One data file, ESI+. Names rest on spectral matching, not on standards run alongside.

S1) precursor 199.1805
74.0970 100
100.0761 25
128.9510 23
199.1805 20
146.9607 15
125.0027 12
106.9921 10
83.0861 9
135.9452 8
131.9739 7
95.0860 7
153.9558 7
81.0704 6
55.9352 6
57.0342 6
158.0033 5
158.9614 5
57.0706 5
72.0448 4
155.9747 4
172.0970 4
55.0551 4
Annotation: C11H23N2O+; most likely C11H22N2O as [M+H]+. No structure assigned. Likely class: Organic carbonic acids and derivatives. Confidence 0.94. It comes off at 6.8 min.
Candidates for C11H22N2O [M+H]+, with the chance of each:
- 0.45 3-cyclohexyl-1,1-diethylurea, CCN(CC)C(=O)NC1CCCCC1
- 0.55 none of these
Peak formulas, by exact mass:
- 55.0551: C4H7+
- 57.0342: C3H5O+
- 57.0706: C4H9+
- 72.0448: C3H6NO+
- 74.0970: C4H12N+
- 81.0704: C6H9+
- 83.0861: C6H11+
- 95.0860: C7H11+
- 100.0761: C5H10NO+ loss of C6H13N
- 199.1805: precursor

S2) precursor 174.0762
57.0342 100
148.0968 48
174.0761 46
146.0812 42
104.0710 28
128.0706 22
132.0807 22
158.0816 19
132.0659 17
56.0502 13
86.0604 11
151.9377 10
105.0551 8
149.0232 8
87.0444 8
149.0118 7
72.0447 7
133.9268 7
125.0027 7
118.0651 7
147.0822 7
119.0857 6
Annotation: The ion is C7H12NO4+. Confidence 0.98. It comes off at 6.8 min.
Peak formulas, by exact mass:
- 56.0502: C3H6N+
- 57.0342: C3H5O+
- 72.0447: C3H6NO+
- 86.0604: C4H8NO+ loss of C3H4O3
- 87.0444: C4H7O2+ loss of C3H5NO2
- 104.0710: C4H10NO2+ loss of C3H2O2
- 105.0551: C4H9O3+ loss of C3H3NO
- 128.0706: C6H10NO2+ loss of CH2O2
- 132.0659: C5H10NO3+ loss of C2H2O
- 146.0812: C6H12NO3+ loss of CO
- 174.0761: precursor

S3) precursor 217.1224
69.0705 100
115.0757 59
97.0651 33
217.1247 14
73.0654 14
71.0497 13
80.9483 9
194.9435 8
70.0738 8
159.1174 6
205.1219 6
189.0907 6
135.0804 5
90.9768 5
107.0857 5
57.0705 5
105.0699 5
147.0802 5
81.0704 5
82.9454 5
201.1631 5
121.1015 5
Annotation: The ion is C14H17O2+. Confidence 0.98. It comes off at 6.8 min.
Peak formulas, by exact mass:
- 57.0705: C4H9+
- 69.0705: C5H9+
- 71.0497: C4H7O+
- 73.0654: C4H9O+
- 81.0704: C6H9+
- 97.0651: C6H9O+
- 105.0699: C8H9+
- 107.0857: C8H11+
- 115.0757: C6H11O2+
- 121.1015: C9H13+ loss of C5H4O2
- 135.0804: C9H11O+ loss of C5H6O
- 147.0802: C10H11O+ loss of C4H6O
- 159.1174: C12H15+ loss of C2H2O2
- 189.0907: C12H13O2+ loss of C2H4
- 217.1247: precursor

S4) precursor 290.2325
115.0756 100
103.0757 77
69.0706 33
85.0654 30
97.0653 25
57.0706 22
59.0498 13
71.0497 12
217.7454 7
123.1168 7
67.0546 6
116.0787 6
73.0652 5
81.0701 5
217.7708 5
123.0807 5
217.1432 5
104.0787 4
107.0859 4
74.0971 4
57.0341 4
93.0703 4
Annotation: C15H32NO4+; most likely C15H28O4 as [M+NH4]+. No structure assigned. Confidence 0.99. It comes off at 6.8 min.
Peak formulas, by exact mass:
- 57.0706: C4H9+
- 59.0498: C3H7O+
- 67.0546: C5H7+
- 69.0706: C5H9+
- 71.0497: C4H7O+
- 73.0652: C4H9O+
- 81.0701: C6H9+
- 85.0654: C5H9O+
- 97.0653: C6H9O+
- 103.0757: C5H11O2+
- 107.0859: C8H11+
- 115.0756: C6H11O2+
- 123.0807: C8H11O+
- 123.1168: C9H15+
- 217.1432: C11H21O4+ loss of C4H11N

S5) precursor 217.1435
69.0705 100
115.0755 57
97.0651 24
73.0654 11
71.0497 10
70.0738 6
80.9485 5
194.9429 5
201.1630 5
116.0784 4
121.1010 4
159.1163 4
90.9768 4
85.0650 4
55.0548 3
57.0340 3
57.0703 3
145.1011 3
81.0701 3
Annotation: The ion is C11H21O4+. Confidence 1.00. It comes off at 6.9 min.
Peak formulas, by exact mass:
- 69.0705: C5H9+
- 71.0497: C4H7O+
- 73.0654: C4H9O+
- 97.0651: C6H9O+
- 115.0755: C6H11O2+

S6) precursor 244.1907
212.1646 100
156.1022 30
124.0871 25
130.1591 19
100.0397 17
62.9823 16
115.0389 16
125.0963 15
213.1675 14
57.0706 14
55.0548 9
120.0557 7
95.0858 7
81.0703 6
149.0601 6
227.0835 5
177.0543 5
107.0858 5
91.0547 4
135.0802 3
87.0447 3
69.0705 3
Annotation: C13H26NO3+; most likely C13H25NO3 as [M+H]+. No structure assigned. Likely class: Fatty Acyls. Confidence 0.90. It comes off at 6.9 min.
Peak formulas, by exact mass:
- 55.0548: C4H7+
- 57.0706: C4H9+
- 81.0703: C6H9+
- 95.0858: C7H11+
- 100.0397: C4H6NO2+
- 107.0858: C8H11+
- 115.0389: C5H7O3+
- 125.0963: C8H13O+
- 130.1591: C8H20N+
- 156.1022: C8H14NO2+ loss of C5H12O
- 212.1646: C12H22NO2+ loss of CH4O

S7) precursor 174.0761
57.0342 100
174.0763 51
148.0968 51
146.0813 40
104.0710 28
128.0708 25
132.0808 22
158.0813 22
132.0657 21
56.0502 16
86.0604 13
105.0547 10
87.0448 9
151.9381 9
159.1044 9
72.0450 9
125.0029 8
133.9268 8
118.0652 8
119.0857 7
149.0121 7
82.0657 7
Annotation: The ion is C7H12NO4+. Confidence 0.98. It comes off at 6.9 min.
Peak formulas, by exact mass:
- 56.0502: C3H6N+
- 57.0342: C3H5O+
- 72.0450: C3H6NO+
- 82.0657: C5H8N+ loss of C2H4O4
- 86.0604: C4H8NO+ loss of C3H4O3
- 87.0448: C4H7O2+ loss of C3H5NO2
- 104.0710: C4H10NO2+ loss of C3H2O2
- 105.0547: C4H9O3+ loss of C3H3NO
- 128.0708: C6H10NO2+ loss of CH2O2
- 132.0657: C5H10NO3+ loss of C2H2O
- 146.0813: C6H12NO3+ loss of CO
- 174.0763: precursor

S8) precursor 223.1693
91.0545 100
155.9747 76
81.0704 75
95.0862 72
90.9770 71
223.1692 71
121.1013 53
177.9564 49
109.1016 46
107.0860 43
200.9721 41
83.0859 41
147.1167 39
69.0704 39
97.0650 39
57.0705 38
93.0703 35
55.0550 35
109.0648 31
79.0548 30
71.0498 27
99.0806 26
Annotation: The ion is C14H23O2+. Confidence 1.00. It comes off at 6.9 min.
Peak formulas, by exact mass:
- 55.0550: C4H7+
- 57.0705: C4H9+
- 69.0704: C5H9+
- 71.0498: C4H7O+
- 79.0548: C6H7+
- 81.0704: C6H9+
- 83.0859: C6H11+
- 91.0545: C7H7+
- 93.0703: C7H9+
- 95.0862: C7H11+
- 97.0650: C6H9O+
- 99.0806: C6H11O+
- 107.0860: C8H11+
- 109.0648: C7H9O+
- 109.1016: C8H13+
- 121.1013: C9H13+
- 147.1167: C11H15+ loss of C3H8O2
- 223.1692: precursor

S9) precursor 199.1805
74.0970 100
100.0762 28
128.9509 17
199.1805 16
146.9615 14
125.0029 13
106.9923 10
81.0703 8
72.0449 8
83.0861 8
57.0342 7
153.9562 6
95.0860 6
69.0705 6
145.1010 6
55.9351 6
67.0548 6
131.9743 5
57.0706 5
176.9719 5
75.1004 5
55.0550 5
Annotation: C11H23N2O+; most likely C11H22N2O as [M+H]+. No structure assigned. Likely class: Organic carbonic acids and derivatives. Confidence 0.94. It comes off at 6.9 min.
Candidates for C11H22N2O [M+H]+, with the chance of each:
- 0.45 3-cyclohexyl-1,1-diethylurea, CCN(CC)C(=O)NC1CCCCC1
- 0.55 none of these
Peak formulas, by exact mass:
- 55.0550: C4H7+
- 57.0342: C3H5O+
- 57.0706: C4H9+
- 67.0548: C5H7+
- 69.0705: C5H9+
- 72.0449: C3H6NO+
- 74.0970: C4H12N+
- 81.0703: C6H9+
- 83.0861: C6H11+
- 95.0860: C7H11+
- 100.0762: C5H10NO+ loss of C6H13N
- 199.1805: precursor

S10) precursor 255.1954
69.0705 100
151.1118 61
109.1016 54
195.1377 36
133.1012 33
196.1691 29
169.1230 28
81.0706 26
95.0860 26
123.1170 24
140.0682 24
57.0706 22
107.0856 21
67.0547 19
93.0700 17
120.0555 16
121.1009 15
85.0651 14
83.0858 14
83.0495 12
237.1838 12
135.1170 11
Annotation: C15H27O3+; most likely C15H26O3 as [M+H]+. No structure assigned. Confidence 0.83. It comes off at 7.0 min.
Peak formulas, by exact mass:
- 57.0706: C4H9+
- 67.0547: C5H7+
- 69.0705: C5H9+
- 81.0706: C6H9+
- 83.0495: C5H7O+
- 83.0858: C6H11+
- 85.0651: C5H9O+
- 93.0700: C7H9+
- 95.0860: C7H11+
- 107.0856: C8H11+
- 109.1016: C8H13+
- 121.1009: C9H13+
- 123.1170: C9H15+
- 133.1012: C10H13+
- 135.1170: C10H15+
- 151.1118: C10H15O+
- 169.1230: C10H17O2+ loss of C5H10O
- 195.1377: C12H19O2+ loss of C3H8O

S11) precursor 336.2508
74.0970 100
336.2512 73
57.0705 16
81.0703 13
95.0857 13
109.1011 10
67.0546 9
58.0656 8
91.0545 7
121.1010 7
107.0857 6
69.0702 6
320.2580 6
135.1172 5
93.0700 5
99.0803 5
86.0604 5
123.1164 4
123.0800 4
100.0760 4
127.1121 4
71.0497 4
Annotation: The ion is C18H35NNaO3+. Another ion of the same compound would help confirm this. Confidence 0.98. It comes off at 7.0 min.
Peak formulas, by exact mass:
- 57.0705: C4H9+
- 58.0656: C3H8N+
- 67.0546: C5H7+
- 69.0702: C5H9+
- 74.0970: C4H12N+
- 81.0703: C6H9+
- 86.0604: C4H8NO+
- 91.0545: C7H7+
- 93.0700: C7H9+
- 95.0857: C7H11+
- 99.0803: C6H11O+
- 100.0760: C5H10NO+
- 107.0857: C8H11+
- 109.1011: C8H13+
- 121.1010: C9H13+
- 123.0800: C8H11O+
- 123.1164: C9H15+
- 135.1172: C10H15+
- 336.2512: precursor

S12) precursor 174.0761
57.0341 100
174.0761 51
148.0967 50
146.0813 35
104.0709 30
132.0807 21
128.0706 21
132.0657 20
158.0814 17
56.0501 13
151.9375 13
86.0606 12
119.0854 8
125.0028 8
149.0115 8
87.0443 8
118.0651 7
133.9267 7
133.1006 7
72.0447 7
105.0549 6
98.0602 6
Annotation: The ion is C7H12NO4+. Confidence 0.98. It comes off at 7.0 min.
Peak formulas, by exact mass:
- 56.0501: C3H6N+
- 57.0341: C3H5O+
- 72.0447: C3H6NO+
- 86.0606: C4H8NO+ loss of C3H4O3
- 87.0443: C4H7O2+ loss of C3H5NO2
- 98.0602: C5H8NO+ loss of C2H4O3
- 104.0709: C4H10NO2+ loss of C3H2O2
- 105.0549: C4H9O3+ loss of C3H3NO
- 128.0706: C6H10NO2+ loss of CH2O2
- 132.0657: C5H10NO3+ loss of C2H2O
- 146.0813: C6H12NO3+ loss of CO
- 174.0761: precursor

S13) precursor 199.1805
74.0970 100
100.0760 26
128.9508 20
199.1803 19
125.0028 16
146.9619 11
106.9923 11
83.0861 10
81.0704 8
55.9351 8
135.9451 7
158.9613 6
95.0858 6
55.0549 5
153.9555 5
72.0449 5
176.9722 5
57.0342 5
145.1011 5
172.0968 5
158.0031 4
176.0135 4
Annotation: C11H23N2O+; most likely C11H22N2O as [M+H]+. No structure assigned. Likely class: Organic carbonic acids and derivatives. Confidence 0.94. It comes off at 7.0 min.
Candidates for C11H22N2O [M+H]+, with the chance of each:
- 0.45 3-cyclohexyl-1,1-diethylurea, CCN(CC)C(=O)NC1CCCCC1
- 0.55 none of these
Peak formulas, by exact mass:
- 55.0549: C4H7+
- 57.0342: C3H5O+
- 72.0449: C3H6NO+
- 74.0970: C4H12N+
- 81.0704: C6H9+
- 83.0861: C6H11+
- 95.0858: C7H11+
- 100.0760: C5H10NO+ loss of C6H13N
- 199.1803: precursor

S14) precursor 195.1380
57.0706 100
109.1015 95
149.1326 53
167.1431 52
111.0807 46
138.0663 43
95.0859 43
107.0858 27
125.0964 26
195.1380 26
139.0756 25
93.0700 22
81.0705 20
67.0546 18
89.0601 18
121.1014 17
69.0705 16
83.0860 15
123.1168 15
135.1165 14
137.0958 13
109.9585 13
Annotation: The ion is C12H19O2+. Confidence 1.00. It comes off at 7.1 min.
Peak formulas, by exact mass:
- 57.0706: C4H9+
- 67.0546: C5H7+
- 69.0705: C5H9+
- 81.0705: C6H9+
- 83.0860: C6H11+
- 93.0700: C7H9+
- 95.0859: C7H11+
- 107.0858: C8H11+ loss of C4H8O2
- 109.1015: C8H13+ loss of C4H6O2
- 111.0807: C7H11O+ loss of C5H8O
- 121.1014: C9H13+ loss of C3H6O2
- 123.1168: C9H15+ loss of C3H4O2
- 125.0964: C8H13O+ loss of C4H6O
- 135.1165: C10H15+ loss of C2H4O2
- 137.0958: C9H13O+ loss of C3H6O
- 139.0756: C8H11O2+ loss of C4H8
- 149.1326: C11H17+ loss of CH2O2
- 167.1431: C11H19O+ loss of CO
- 195.1380: precursor

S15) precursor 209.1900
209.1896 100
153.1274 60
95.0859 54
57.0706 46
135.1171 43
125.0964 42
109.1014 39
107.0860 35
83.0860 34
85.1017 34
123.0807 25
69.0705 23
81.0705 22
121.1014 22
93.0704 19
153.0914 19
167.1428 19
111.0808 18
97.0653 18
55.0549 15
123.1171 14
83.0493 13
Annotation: Neutral formula C14H26O2 ([M+H-H2O]+); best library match 2,4,7,9-Tetramethyl-5-decyne-4,7-diol, SMILES CC(C)CC(C)(O)C#CC(C)(O)CC(C)C. It comes off at 7.1 min.
Peak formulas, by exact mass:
- 55.0549: C4H7+
- 57.0706: C4H9+ from *CC(C)C
- 69.0705: C5H9+
- 81.0705: C6H9+
- 83.0493: C5H7O+
- 83.0860: C6H11+
- 85.1017: C6H13+
- 93.0704: C7H9+
- 95.0859: C7H11+
- 97.0653: C6H9O+
- 107.0860: C8H11+
- 109.1014: C8H13+
- 111.0808: C7H11O+ loss of C7H14
- 121.1014: C9H13+ loss of C5H12O
- 123.1171: C9H15+ loss of C5H10O
- 125.0964: C8H13O+ from *C#CC(C)(O)CC(C)C
- 135.1171: C10H15+ loss of C4H10O
- 153.1274: C10H17O+ loss of C4H8
- 167.1428: C11H19O+ loss of C3H6
- 209.1896: precursor

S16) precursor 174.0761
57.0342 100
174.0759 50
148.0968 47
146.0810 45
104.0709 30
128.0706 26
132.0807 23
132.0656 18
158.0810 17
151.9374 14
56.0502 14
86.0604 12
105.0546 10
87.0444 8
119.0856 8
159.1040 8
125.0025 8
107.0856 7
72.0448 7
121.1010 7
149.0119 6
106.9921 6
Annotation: The ion is C7H12NO4+. Confidence 0.98. It comes off at 7.1 min.
Peak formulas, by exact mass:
- 56.0502: C3H6N+
- 57.0342: C3H5O+
- 72.0448: C3H6NO+
- 86.0604: C4H8NO+ loss of C3H4O3
- 87.0444: C4H7O2+ loss of C3H5NO2
- 104.0709: C4H10NO2+ loss of C3H2O2
- 105.0546: C4H9O3+ loss of C3H3NO
- 128.0706: C6H10NO2+ loss of CH2O2
- 132.0656: C5H10NO3+ loss of C2H2O
- 146.0810: C6H12NO3+ loss of CO
- 174.0759: precursor

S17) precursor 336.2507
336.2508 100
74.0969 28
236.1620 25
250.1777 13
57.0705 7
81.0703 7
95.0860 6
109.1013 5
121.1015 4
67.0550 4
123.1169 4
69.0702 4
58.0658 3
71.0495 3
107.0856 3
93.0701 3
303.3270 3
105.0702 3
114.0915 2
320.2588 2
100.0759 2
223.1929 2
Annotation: The ion is C18H35NNaO3+. Another ion of the same compound would help confirm this. Confidence 0.98. It comes off at 7.1 min.
Peak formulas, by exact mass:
- 57.0705: C4H9+
- 58.0658: C3H8N+
- 67.0550: C5H7+
- 69.0702: C5H9+
- 71.0495: C4H7O+
- 74.0969: C4H12N+
- 81.0703: C6H9+
- 93.0701: C7H9+
- 95.0860: C7H11+
- 100.0759: C5H10NO+
- 105.0702: C8H9+
- 107.0856: C8H11+
- 109.1013: C8H13+
- 114.0915: C6H12NO+
- 121.1015: C9H13+
- 123.1169: C9H15+
- 236.1620: C12H23NNaO2+
- 250.1777: C13H25NNaO2+ loss of C5H10O
- 336.2508: precursor

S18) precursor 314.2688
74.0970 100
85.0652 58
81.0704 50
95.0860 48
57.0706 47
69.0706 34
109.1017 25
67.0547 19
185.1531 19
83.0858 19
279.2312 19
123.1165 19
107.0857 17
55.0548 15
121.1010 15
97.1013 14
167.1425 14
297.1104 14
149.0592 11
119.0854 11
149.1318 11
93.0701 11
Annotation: The ion is C18H36NO3+. Confidence 1.00. It comes off at 7.1 min.
Peak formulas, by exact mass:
- 55.0548: C4H7+
- 57.0706: C4H9+
- 67.0547: C5H7+
- 69.0706: C5H9+
- 81.0704: C6H9+
- 83.0858: C6H11+
- 85.0652: C5H9O+
- 93.0701: C7H9+
- 95.0860: C7H11+
- 97.1013: C7H13+
- 107.0857: C8H11+
- 109.1017: C8H13+
- 119.0854: C9H11+
- 121.1010: C9H13+
- 123.1165: C9H15+

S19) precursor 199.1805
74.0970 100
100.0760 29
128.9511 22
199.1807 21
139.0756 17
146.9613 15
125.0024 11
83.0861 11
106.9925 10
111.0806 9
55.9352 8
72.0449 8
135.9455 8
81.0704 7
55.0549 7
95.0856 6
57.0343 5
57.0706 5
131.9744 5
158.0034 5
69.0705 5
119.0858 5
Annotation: C11H23N2O+; most likely C11H22N2O as [M+H]+. No structure assigned. Likely class: Organic carbonic acids and derivatives. Confidence 0.93. It comes off at 7.1 min.
Candidates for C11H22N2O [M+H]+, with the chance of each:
- 0.45 3-cyclohexyl-1,1-diethylurea, CCN(CC)C(=O)NC1CCCCC1
- 0.55 none of these
Peak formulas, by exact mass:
- 55.0549: C4H7+
- 57.0343: C3H5O+
- 57.0706: C4H9+
- 69.0705: C5H9+
- 72.0449: C3H6NO+
- 74.0970: C4H12N+
- 81.0704: C6H9+
- 83.0861: C6H11+
- 95.0856: C7H11+
- 100.0760: C5H10NO+ loss of C6H13N
- 111.0806: C7H11O+ loss of C4H12N2
- 199.1807: precursor

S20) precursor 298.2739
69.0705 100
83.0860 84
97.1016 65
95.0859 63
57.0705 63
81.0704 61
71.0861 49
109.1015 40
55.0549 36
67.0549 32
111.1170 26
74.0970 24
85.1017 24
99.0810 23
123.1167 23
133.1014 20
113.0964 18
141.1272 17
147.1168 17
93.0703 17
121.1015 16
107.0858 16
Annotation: The ion is C18H36NO2+. Confidence 1.00. It comes off at 7.1 min.
Peak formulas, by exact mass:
- 55.0549: C4H7+
- 57.0705: C4H9+
- 67.0549: C5H7+
- 69.0705: C5H9+
- 71.0861: C5H11+
- 74.0970: C4H12N+
- 81.0704: C6H9+
- 83.0860: C6H11+
- 85.1017: C6H13+
- 93.0703: C7H9+
- 95.0859: C7H11+
- 97.1016: C7H13+
- 99.0810: C6H11O+
- 107.0858: C8H11+
- 109.1015: C8H13+
- 111.1170: C8H15+
- 113.0964: C7H13O+
- 121.1015: C9H13+
- 123.1167: C9H15+
- 133.1014: C10H13+
- 141.1272: C9H17O+
- 147.1168: C11H15+

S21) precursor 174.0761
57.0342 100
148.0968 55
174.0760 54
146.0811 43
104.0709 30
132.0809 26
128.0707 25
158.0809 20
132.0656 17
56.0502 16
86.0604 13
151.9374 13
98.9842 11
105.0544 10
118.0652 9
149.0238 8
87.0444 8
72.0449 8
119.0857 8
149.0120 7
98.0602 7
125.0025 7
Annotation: The ion is C7H12NO4+. Confidence 0.98. It comes off at 7.2 min.
Peak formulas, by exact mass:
- 56.0502: C3H6N+
- 57.0342: C3H5O+
- 72.0449: C3H6NO+
- 86.0604: C4H8NO+ loss of C3H4O3
- 87.0444: C4H7O2+ loss of C3H5NO2
- 98.0602: C5H8NO+ loss of C2H4O3
- 104.0709: C4H10NO2+ loss of C3H2O2
- 105.0544: C4H9O3+ loss of C3H3NO
- 128.0707: C6H10NO2+ loss of CH2O2
- 132.0656: C5H10NO3+ loss of C2H2O
- 146.0811: C6H12NO3+ loss of CO
- 174.0760: precursor

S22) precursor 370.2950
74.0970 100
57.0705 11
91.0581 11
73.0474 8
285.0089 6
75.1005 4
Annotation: The ion is C21H40NO4+. Confidence 0.99. It comes off at 7.2 min.
Peak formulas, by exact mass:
- 57.0705: C4H9+

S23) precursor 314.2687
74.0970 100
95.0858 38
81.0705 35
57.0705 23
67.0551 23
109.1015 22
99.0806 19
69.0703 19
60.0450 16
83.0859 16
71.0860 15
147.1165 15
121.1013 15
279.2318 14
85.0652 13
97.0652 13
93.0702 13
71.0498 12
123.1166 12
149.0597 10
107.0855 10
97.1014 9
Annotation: The ion is C18H36NO3+. Confidence 1.00. It comes off at 7.2 min.
Peak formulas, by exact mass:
- 57.0705: C4H9+
- 67.0551: C5H7+
- 69.0703: C5H9+
- 71.0498: C4H7O+
- 71.0860: C5H11+
- 81.0705: C6H9+
- 83.0859: C6H11+
- 85.0652: C5H9O+
- 93.0702: C7H9+
- 95.0858: C7H11+
- 97.0652: C6H9O+
- 97.1014: C7H13+
- 99.0806: C6H11O+
- 107.0855: C8H11+
- 109.1015: C8H13+
- 121.1013: C9H13+
- 123.1166: C9H15+
- 147.1165: C11H15+
- 279.2318: C18H31O2+ loss of H2O + NH3

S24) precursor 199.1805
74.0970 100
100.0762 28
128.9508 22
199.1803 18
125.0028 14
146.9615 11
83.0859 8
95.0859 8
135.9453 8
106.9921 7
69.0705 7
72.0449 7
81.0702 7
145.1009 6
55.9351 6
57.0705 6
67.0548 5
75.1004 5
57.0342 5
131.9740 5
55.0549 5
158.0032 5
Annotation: C11H23N2O+; most likely C11H22N2O as [M+H]+. No structure assigned. Likely class: Organic carbonic acids and derivatives. Confidence 0.94. It comes off at 7.2 min.
Candidates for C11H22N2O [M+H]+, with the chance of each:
- 0.45 3-cyclohexyl-1,1-diethylurea, CCN(CC)C(=O)NC1CCCCC1
- 0.55 none of these
Peak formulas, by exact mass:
- 55.0549: C4H7+
- 57.0342: C3H5O+
- 57.0705: C4H9+
- 67.0548: C5H7+
- 69.0705: C5H9+
- 72.0449: C3H6NO+
- 74.0970: C4H12N+
- 81.0702: C6H9+
- 83.0859: C6H11+
- 95.0859: C7H11+
- 100.0762: C5H10NO+ loss of C6H13N
- 199.1803: precursor

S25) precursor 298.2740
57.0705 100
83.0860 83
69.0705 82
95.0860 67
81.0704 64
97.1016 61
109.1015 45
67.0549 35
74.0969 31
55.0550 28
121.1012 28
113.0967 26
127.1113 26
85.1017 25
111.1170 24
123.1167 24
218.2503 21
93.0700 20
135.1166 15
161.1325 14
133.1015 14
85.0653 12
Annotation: The ion is C18H36NO2+. Confidence 1.00. It comes off at 7.3 min.
Peak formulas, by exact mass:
- 55.0550: C4H7+
- 57.0705: C4H9+
- 67.0549: C5H7+
- 69.0705: C5H9+
- 74.0969: C4H12N+
- 81.0704: C6H9+
- 83.0860: C6H11+
- 85.0653: C5H9O+
- 85.1017: C6H13+
- 93.0700: C7H9+
- 95.0860: C7H11+
- 97.1016: C7H13+
- 109.1015: C8H13+
- 111.1170: C8H15+
- 113.0967: C7H13O+
- 121.1012: C9H13+
- 123.1167: C9H15+
- 127.1113: C8H15O+
- 133.1015: C10H13+
- 135.1166: C10H15+
- 161.1325: C12H17+

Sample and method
Source given for the study: environmental samples
Instrument: Q Exactive HF
Preparation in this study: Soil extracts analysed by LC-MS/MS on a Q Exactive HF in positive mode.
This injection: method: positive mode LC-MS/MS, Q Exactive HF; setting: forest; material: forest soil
Study: Tuebingen Forest Soil Meta-Metabolome
MassIVE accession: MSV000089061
